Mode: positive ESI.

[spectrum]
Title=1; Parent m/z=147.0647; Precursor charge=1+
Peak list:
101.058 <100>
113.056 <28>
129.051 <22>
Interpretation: Ion C6H11O4+, likely [M+H]+ of C6H10O4; structure open. Observed at 1.3 min.
Peak assignments: 101.058: C5H9O2+ (loss of CH2O2)
Candidates for C6H10O4 [M+H]+, with the chance of each: Monomethyl glutaric acid, COC(=O)CCCC(=O)O (0.30) | 2-Methylglutaric acid, CC(CCC(=O)O)C(=O)O (0.12) | something else (0.58)

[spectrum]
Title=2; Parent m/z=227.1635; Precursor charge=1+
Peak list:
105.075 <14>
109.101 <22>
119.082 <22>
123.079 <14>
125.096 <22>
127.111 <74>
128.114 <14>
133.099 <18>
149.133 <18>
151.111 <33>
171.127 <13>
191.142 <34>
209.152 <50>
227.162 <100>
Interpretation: Ion C13H23O3+, likely [M+H]+ of C13H22O3; structure open. Observed at 3.1 min.
Peak assignments: 227.162: C13H23O3+ (precursor) | 209.152: C13H21O2+ (loss of H2O) | 191.142: C13H19O+ (loss of 2 H2O) | 151.111: C10H15O+ (loss of C3H8O2) | 149.133: C11H17+ (loss of C2H6O3) | 127.111: C8H15O+ | 125.096: C8H13O+ | 109.101: C8H13+

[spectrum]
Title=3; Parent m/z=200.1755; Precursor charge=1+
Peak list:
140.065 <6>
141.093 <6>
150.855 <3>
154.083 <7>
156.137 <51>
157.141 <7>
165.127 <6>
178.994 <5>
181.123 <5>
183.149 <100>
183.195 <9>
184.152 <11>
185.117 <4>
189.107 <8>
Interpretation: The ion is C10H22N3O+. This ion alone may not settle the call. Observed at 3.4 min.
Peak assignments: 183.149: C10H19N2O+ (loss of NH3) | 156.137: C9H18NO+ (loss of CH4N2)

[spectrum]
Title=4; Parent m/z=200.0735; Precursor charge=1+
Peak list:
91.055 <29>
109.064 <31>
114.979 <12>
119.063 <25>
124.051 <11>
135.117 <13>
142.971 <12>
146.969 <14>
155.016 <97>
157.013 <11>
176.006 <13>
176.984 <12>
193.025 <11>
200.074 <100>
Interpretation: The ion is C9H14NO2S+. Observed at 3.9 min.
Peak assignments: 200.074: C9H14NO2S+ (precursor) | 155.016: C7H7O2S+ (loss of C2H7N) | 109.064: C7H9O+ (loss of C2H5NOS) | 91.055: C7H7+

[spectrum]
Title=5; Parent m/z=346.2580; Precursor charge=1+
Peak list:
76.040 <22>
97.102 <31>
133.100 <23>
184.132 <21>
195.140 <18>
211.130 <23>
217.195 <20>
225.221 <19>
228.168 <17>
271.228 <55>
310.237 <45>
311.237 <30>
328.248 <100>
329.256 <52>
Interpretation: Tentative composition C18H36NO5+. Observed at 4.5 min.
Peak assignments: 328.248: C18H34NO4+ (loss of H2O) | 310.237: C18H32NO3+ (loss of 2 H2O) | 271.228: C16H31O3+ (loss of C2H5NO2) | 225.221: C15H29O+ | 217.195: C16H25+ | 184.132: C10H18NO2+ | 133.100: C10H13+ | 97.102: C7H13+ | 76.040: C2H6NO2+
Candidates for C18H35NO5 [M+H]+, with the chance of each: Broussonetine C, O=C(CCCO)CCCCCCCCCC1NC(CO)C(O)C1O (0.14) | Broussonetine D, O=C(CCCCO)CCCCCCCCC1NC(CO)C(O)C1O (0.08) | something else (0.78)

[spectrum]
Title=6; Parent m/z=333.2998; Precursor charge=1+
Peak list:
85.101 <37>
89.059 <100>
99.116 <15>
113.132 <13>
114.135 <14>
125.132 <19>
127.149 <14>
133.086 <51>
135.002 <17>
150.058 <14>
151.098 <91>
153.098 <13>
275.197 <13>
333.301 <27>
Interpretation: The ion is C19H41O4+. Likely class: Organooxygen compounds. Observed at 7.3 min.
Peak assignments: 333.301: C19H41O4+ (precursor) | 151.098: C6H15O4+ | 127.149: C9H19+ | 125.132: C9H17+ | 113.132: C8H17+ | 99.116: C7H15+ | 85.101: C6H13+

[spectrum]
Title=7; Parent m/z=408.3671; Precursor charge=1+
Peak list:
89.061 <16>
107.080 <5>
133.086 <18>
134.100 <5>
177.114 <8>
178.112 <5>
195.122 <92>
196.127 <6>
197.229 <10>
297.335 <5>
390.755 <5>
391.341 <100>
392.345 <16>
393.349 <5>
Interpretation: Ion C22H50NO5+, likely [M+NH4]+ of C22H46O5; structure open. Observed at 7.6 min.
Peak assignments: 391.341: C22H47O5+ (loss of NH3) | 195.122: C8H19O5+
Candidates for C22H46O5 [M+NH4]+, with the chance of each: 2-[2-[2-(2-tetradecoxyethoxy)ethoxy]ethoxy]ethanol, CCCCCCCCCCCCCCOCCOCCOCCOCCO (0.45) | CCCCCCCCCCC(C)CCOCCOCCOCCOCCO (in silico) (0.03) | something else (0.52)

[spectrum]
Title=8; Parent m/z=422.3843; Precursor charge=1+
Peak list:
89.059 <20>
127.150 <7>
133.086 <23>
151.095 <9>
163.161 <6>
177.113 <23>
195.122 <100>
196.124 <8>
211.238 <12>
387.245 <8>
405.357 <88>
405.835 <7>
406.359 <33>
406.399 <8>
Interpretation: Ion C23H52NO5+, likely [M+NH4]+ of C23H48O5; structure open. Likely class: Organooxygen compounds. Observed at 7.9 min.
Peak assignments: 405.357: C23H49O5+ (loss of NH3) | 195.122: C8H19O5+ | 151.095: C6H15O4+
Candidates for C23H48O5 [M+NH4]+, with the chance of each: 2-[2-[2-(2-pentadecoxyethoxy)ethoxy]ethoxy]ethanol, CCCCCCCCCCCCCCCOCCOCCOCCOCCO (0.46) | CC(C)CCCC(C)CCCC(C)CCOCCOCCOCCOCCO (0.03) | something else (0.51)

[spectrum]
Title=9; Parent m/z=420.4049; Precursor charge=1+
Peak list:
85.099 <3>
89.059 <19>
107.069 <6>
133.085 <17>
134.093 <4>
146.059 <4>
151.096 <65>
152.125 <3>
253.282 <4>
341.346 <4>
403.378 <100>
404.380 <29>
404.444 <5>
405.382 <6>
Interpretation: Ion C24H54NO4+, likely [M+NH4]+ of C24H50O4; structure open. Observed at 8.9 min.
Peak assignments: 403.378: C24H51O4+ (loss of NH3) | 151.096: C6H15O4+ | 107.069: C4H11O3+
Candidates for C24H50O4 [M+NH4]+, with the chance of each: 2-[2-(2-octadecoxyethoxy)ethoxy]ethanol, CCCCCCCCCCCCCCCCCCOCCOCCOCCO (0.50) | CC(C)CCCCCCCCCCCCCCCOCCOCCOCCO (in silico) (0.03) | something else (0.47)

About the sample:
Organism: Homo sapiens
MS platform: maXis
Time: week 8.5
Material: skin swab, Arm
Clinical group: healthy
Treatment: personal products resumed
Method: C18 positive ESI, maXis Q-TOF
Title: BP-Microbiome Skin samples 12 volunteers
